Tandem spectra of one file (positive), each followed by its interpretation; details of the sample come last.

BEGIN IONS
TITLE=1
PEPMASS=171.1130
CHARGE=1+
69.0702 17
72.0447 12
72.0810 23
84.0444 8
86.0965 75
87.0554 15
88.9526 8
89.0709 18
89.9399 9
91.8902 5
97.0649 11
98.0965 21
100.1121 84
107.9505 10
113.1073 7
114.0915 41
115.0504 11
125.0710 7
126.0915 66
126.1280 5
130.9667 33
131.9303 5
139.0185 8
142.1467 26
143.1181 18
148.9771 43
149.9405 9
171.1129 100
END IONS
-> Ion C8H15N2O2+, likely [M+H]+ of C8H14N2O2; structure open. RT = 66 s.
Peak formulas, by exact mass: 69.0702 C5H9+ (C3H6N2O2 lost) | 72.0447 C3H6NO+ (C5H9NO lost) | 72.0810 C4H10N+ (C4H5NO2 lost) | 84.0444 C4H6NO+ (C4H9NO lost) | 86.0965 C5H12N+ (C3H3NO2 lost) | 87.0554 C3H7N2O+ (C5H8O lost) | 89.0709 C3H9N2O+ (C5H6O lost) | 97.0649 C6H9O+ (C2H6N2O lost) | 98.0965 C6H12N+ (C2H3NO2 lost) | 100.1121 C6H14N+ (C2HNO2 lost) | 113.1073 C6H13N2+ (C2H2O2 lost) | 114.0915 C6H12NO+ (C2H3NO lost) | 115.0504 C4H7N2O2+ (C4H8 lost) | 125.0710 C6H9N2O+ (C2H6O lost) | 126.0915 C7H12NO+ (CH3NO lost) | 143.1181 C7H15N2O+ (CO lost) | 171.1129 C8H15N2O2+ (precursor)
Ranked candidates for C8H14N2O2 [M+H]+: 3-(2-methylpropyl)piperazine-2,5-dione, CC(C)CC1NC(=O)CNC1=O, p=0.07 | CCC(C)C1NC(=O)CNC1=O, p=0.03 | none of these, p=0.90

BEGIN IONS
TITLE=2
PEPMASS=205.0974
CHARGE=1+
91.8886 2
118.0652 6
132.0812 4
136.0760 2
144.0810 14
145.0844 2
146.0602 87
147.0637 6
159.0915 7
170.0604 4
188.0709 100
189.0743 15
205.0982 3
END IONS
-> [M+H]+ of Tryptophan (C11H12N2O2); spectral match. NC(Cc1c[nH]c2ccccc12)C(=O)O The isomer O=C(O)CNCc1c[nH]c2ccccc12 fits about as well. RT = 81 s.
Peak formulas, by exact mass: 118.0652 C8H8N+ (C3H5NO2 lost) | 132.0812 C9H10N+ (C2H3NO2 lost) | 144.0810 C10H10N+ (CH3NO2 lost) | 146.0602 C9H8NO+ (C2H5NO lost) | 159.0915 C10H11N2+ (CH2O2 lost) | 170.0604 C11H8NO+ (H2O + NH3 lost) | 188.0709 C11H10NO2+ (NH3 lost) | 205.0982 C11H13N2O2+ (precursor)

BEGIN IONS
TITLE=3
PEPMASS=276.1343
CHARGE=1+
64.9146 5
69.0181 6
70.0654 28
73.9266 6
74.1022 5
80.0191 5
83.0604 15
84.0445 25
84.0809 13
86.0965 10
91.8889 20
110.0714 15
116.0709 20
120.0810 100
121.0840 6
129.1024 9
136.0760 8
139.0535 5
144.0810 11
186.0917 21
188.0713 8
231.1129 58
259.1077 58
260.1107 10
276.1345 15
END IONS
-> The ion is C14H18N3O3+. RT = 88 s.
Peak formulas, by exact mass: 70.0654 C4H8N+ | 83.0604 C4H7N2+ (C10H11NO3 lost) | 84.0445 C4H6NO+ (C10H12N2O2 lost) | 84.0809 C5H10N+ (C9H8N2O3 lost) | 86.0965 C5H12N+ (C9H6N2O3 lost) | 110.0714 C5H8N3+ (C9H10O3 lost) | 116.0709 C5H10NO2+ (C9H8N2O lost) | 120.0810 C8H10N+ (C6H8N2O3 lost) | 129.1024 C6H13N2O+ (C8H5NO2 lost) | 136.0760 C8H10NO+ (C6H8N2O2 lost) | 139.0535 C11H7+ (C3H11N3O3 lost) | 144.0810 C10H10N+ (C4H8N2O3 lost) | 186.0917 C12H12NO+ (C2H6N2O2 lost) | 188.0713 C11H10NO2+ (C3H8N2O lost) | 231.1129 C13H15N2O2+ (CH3NO lost) | 259.1077 C14H15N2O3+ (NH3 lost) | 276.1345 C14H18N3O3+ (precursor)
Ranked candidates for C14H17N3O3 [M+H]+: Cyclo(S-Phe-S-Gln), NC(=O)CCC1NC(=O)C(Cc2ccccc2)NC1=O, p=0.28 | none of these, p=0.72

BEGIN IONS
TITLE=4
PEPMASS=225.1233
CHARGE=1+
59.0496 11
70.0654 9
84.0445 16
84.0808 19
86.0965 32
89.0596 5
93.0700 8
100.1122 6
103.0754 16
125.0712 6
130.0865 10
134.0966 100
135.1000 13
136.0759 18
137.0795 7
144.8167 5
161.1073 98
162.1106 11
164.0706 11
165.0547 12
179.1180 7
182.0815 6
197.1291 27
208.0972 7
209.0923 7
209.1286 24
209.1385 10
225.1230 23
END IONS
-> Ion C11H17N2O3+, likely [M+H]+ of C11H16N2O3; structure open. RT = 82 s.
Peak formulas, by exact mass: 59.0496 C3H7O+ (C8H10N2O2 lost) | 70.0654 C4H8N+ (C7H9NO3 lost) | 84.0445 C4H6NO+ (C7H11NO2 lost) | 84.0808 C5H10N+ (C6H7NO3 lost) | 86.0965 C5H12N+ (C6H5NO3 lost) | 93.0700 C7H9+ (C4H8N2O3 lost) | 100.1122 C6H14N+ (C5H3NO3 lost) | 103.0754 C5H11O2+ (C6H6N2O lost) | 125.0712 C6H9N2O+ (C5H8O2 lost) | 130.0865 C6H12NO2+ (C5H5NO lost) | 134.0966 C9H12N+ (C2H5NO3 lost) | 136.0759 C8H10NO+ (C3H7NO2 lost) | 161.1073 C10H13N2+ (CH2O2 + H2O lost) | 164.0706 C9H10NO2+ (C2H7NO lost) | 165.0547 C9H9O3+ (C2H8N2 lost) | 179.1180 C10H15N2O+ (CH2O2 lost) | 182.0815 C9H12NO3+ (C2H5N lost) | 197.1291 C10H17N2O2+ (CO lost) | 208.0972 C11H14NO3+ (NH3 lost) | 209.0923 C10H13N2O3+ (CH4 lost) | 225.1230 C11H17N2O3+ (precursor)

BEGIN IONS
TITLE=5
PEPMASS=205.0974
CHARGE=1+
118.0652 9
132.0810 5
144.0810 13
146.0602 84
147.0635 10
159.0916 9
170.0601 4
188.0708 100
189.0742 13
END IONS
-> Level 2: Tryptophan | C11H12N2O2 | [M+H]+ | NC(Cc1c[nH]c2ccccc12)C(=O)O Ambiguous: O=C(O)CNCc1c[nH]c2ccccc12 fits too. RT = 58 s.
Peak formulas, by exact mass: 118.0652 C8H8N+ (C3H5NO2 lost) | 132.0810 C9H10N+ (C2H3NO2 lost) | 144.0810 C10H10N+ (CH3NO2 lost) | 146.0602 C9H8NO+ (C2H5NO lost) | 159.0916 C10H11N2+ (CH2O2 lost) | 170.0601 C11H8NO+ (H2O + NH3 lost) | 188.0708 C11H10NO2+ (NH3 lost)

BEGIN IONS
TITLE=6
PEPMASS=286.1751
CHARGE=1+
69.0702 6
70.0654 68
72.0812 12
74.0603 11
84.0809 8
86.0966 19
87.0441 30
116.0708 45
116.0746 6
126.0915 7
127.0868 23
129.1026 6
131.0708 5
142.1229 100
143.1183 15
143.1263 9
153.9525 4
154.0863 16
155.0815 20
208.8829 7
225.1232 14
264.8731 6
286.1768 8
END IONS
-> Ion C13H24N3O4+, likely [M+H]+ of C13H23N3O4; structure open. RT = 85 s.
Peak formulas, by exact mass: 69.0702 C5H9+ | 70.0654 C4H8N+ | 72.0812 C4H10N+ | 74.0603 C3H8NO+ | 84.0809 C5H10N+ | 86.0966 C5H12N+ | 87.0441 C4H7O2+ (C9H17N3O2 lost) | 116.0708 C5H10NO2+ (C8H14N2O2 lost) | 126.0915 C7H12NO+ (C6H12N2O3 lost) | 127.0868 C6H11N2O+ (C7H13NO3 lost) | 129.1026 C6H13N2O+ (C7H11NO3 lost) | 131.0708 C6H11O3+ (C7H13N3O lost) | 142.1229 C8H16NO+ (C5H8N2O3 lost) | 143.1183 C7H15N2O+ (C6H9NO3 lost) | 154.0863 C8H12NO2+ (C5H12N2O2 lost) | 155.0815 C7H11N2O2+ (C6H13NO2 lost) | 225.1232 C11H17N2O3+ (C2H7NO lost) | 286.1768 C13H24N3O4+ (precursor)

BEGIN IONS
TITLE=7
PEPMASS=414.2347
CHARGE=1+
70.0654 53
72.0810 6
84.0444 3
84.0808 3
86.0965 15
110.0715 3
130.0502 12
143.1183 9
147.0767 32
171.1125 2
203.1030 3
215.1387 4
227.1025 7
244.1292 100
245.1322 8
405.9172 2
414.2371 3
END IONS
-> Ion C18H32N5O6+, likely [M+H]+ of C18H31N5O6; structure open. RT = 74 s.
Peak formulas, by exact mass: 70.0654 C4H8N+ | 72.0810 C4H10N+ | 86.0965 C5H12N+ | 130.0502 C5H8NO3+ | 143.1183 C7H15N2O+ | 147.0767 C5H11N2O3+ | 215.1387 C10H19N2O3+ (C8H13N3O3 lost) | 227.1025 C10H15N2O4+ (C8H17N3O2 lost) | 244.1292 C10H18N3O4+ (C8H14N2O2 lost) | 414.2371 C18H32N5O6+ (precursor)
Ranked candidates for C18H31N5O6 [M+H]+: CC(C)CC(NC(=O)CN)C(=O)N1CCCC1C(=O)NC(CCC(N)=O)C(=O)O (in silico), p=0.06 | CCC(C)C(NC(=O)CN)C(=O)N1CCCC1C(=O)NC(CCC(N)=O)C(=O)O (in silico), p=0.05 | none of these, p=0.89

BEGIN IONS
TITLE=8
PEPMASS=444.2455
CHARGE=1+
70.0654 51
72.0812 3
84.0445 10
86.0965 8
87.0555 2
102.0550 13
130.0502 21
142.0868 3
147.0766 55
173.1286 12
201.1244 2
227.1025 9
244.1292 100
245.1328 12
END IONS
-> Ion C19H34N5O7+, likely [M+H]+ of C19H33N5O7; structure open. RT = 78 s.
Peak formulas, by exact mass: 70.0654 C4H8N+ | 84.0445 C4H6NO+ | 86.0965 C5H12N+ | 102.0550 C4H8NO2+ | 130.0502 C5H8NO3+ | 147.0766 C5H11N2O3+ | 173.1286 C8H17N2O2+ | 227.1025 C10H15N2O4+ | 244.1292 C10H18N3O4+

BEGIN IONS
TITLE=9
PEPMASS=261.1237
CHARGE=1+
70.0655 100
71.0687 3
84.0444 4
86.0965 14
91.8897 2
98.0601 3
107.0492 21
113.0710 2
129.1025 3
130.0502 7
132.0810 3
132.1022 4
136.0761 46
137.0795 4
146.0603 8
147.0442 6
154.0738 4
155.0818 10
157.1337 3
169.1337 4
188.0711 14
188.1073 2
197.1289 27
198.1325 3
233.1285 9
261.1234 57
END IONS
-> [M+H]+ of C14H16N2O3. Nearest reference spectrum cyclo(tyrosyl-prolyl), c1cc(O)ccc1CC1N=C(O)C2CCCN2C1=O; the fit is partial, so an isomer is as likely. RT = 88 s.
Peak formulas, by exact mass: 70.0655 C4H8N+ (C10H9NO3 lost) | 98.0601 C5H8NO+ (C9H9NO2 lost) | 107.0492 C7H7O+ (C7H10N2O2 lost) | 113.0710 C5H9N2O+ (C9H8O2 lost) | 136.0761 C8H10NO+ (C6H7NO2 lost) | 147.0442 C9H7O2+ (C5H10N2O lost) | 155.0818 C7H11N2O2+ (C7H6O lost) | 188.1073 C12H14NO+ (C2H3NO2 lost) | 233.1285 C13H17N2O2+ (CO lost) | 261.1234 C14H17N2O3+ (precursor)

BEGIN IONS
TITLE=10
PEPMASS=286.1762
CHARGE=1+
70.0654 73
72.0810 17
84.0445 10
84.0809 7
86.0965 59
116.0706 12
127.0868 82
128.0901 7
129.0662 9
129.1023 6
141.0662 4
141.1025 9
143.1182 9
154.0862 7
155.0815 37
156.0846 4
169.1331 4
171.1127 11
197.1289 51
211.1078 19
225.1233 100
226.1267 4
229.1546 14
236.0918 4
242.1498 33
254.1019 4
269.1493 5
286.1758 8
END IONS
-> Ion C13H24N3O4+, likely [M+H]+ of C13H23N3O4; structure open. RT = 67 s.
Peak formulas, by exact mass: 70.0654 C4H8N+ | 72.0810 C4H10N+ | 84.0445 C4H6NO+ | 84.0809 C5H10N+ | 86.0965 C5H12N+ | 116.0706 C5H10NO2+ (C8H14N2O2 lost) | 127.0868 C6H11N2O+ (C7H13NO3 lost) | 129.0662 C5H9N2O2+ (C8H15NO2 lost) | 129.1023 C6H13N2O+ (C7H11NO3 lost) | 141.0662 C6H9N2O2+ (C7H15NO2 lost) | 141.1025 C7H13N2O+ (C6H11NO3 lost) | 143.1182 C7H15N2O+ (C6H9NO3 lost) | 154.0862 C8H12NO2+ (C5H12N2O2 lost) | 155.0815 C7H11N2O2+ (C6H13NO2 lost) | 169.1331 C9H17N2O+ (C4H7NO3 lost) | 171.1127 C8H15N2O2+ (C5H9NO2 lost) | 197.1289 C10H17N2O2+ (C3H7NO2 lost) | 211.1078 C10H15N2O3+ (C3H9NO lost) | 225.1233 C11H17N2O3+ (C2H7NO lost) | 229.1546 C11H21N2O3+ (C2H3NO lost) | 242.1498 C11H20N3O3+ (C2H4O lost) | 269.1493 C13H21N2O4+ (NH3 lost) | 286.1758 C13H24N3O4+ (precursor)

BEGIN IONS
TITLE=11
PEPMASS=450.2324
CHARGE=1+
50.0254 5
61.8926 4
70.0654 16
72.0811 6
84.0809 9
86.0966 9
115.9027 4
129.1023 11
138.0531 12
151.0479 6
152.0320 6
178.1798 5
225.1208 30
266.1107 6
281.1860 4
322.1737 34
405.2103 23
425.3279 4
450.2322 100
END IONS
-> Ion C19H33N5NaO6+, likely [M+Na]+ of C19H33N5O6; structure open. RT = 65 s.
Peak formulas, by exact mass: 70.0654 C4H8N+ | 72.0811 C4H10N+ | 84.0809 C5H10N+ | 86.0966 C5H12N+ | 129.1023 C6H13N2O+ | 138.0531 C5H9NNaO2+ | 151.0479 C5H8N2NaO2+ | 152.0320 C5H7NNaO3+ | 225.1208 C9H18N2NaO3+ | 281.1860 C15H25N2O3+ (C4H8N3NaO3 lost) | 405.2103 C18H30N4NaO5+ (CH3NO lost) | 450.2322 C19H33N5NaO6+ (precursor)

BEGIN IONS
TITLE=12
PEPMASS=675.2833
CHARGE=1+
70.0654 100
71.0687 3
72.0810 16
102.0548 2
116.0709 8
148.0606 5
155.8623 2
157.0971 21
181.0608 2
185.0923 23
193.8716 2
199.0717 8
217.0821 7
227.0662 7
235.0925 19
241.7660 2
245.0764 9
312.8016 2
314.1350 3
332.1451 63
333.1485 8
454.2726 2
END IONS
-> The ion is C27H43N6O14+. RT = 79 s.
Peak formulas, by exact mass: 70.0654 C4H8N+ | 72.0810 C4H10N+ | 116.0709 C5H10NO2+ | 148.0606 C5H10NO4+ | 157.0971 C7H13N2O2+ | 185.0923 C8H13N2O3+ | 199.0717 C8H11N2O4+ | 217.0821 C8H13N2O5+ | 227.0662 C9H11N2O5+ | 235.0925 C8H15N2O6+ | 245.0764 C9H13N2O6+ | 332.1451 C13H22N3O7+

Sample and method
Organism or sample type: Lactobacillus gasseri
MS platform: Q Exactive
Preparation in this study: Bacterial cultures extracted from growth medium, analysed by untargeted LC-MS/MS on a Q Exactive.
Material: bacterial culture
Strain: G000014425 | Lactobacillus gasseri ATCC 33323 = JCM 1131
Time: 72 h
Treatment: no bile acids (control)
Project: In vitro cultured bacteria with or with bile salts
Tags: Bile acids, Mono-culture
MassIVE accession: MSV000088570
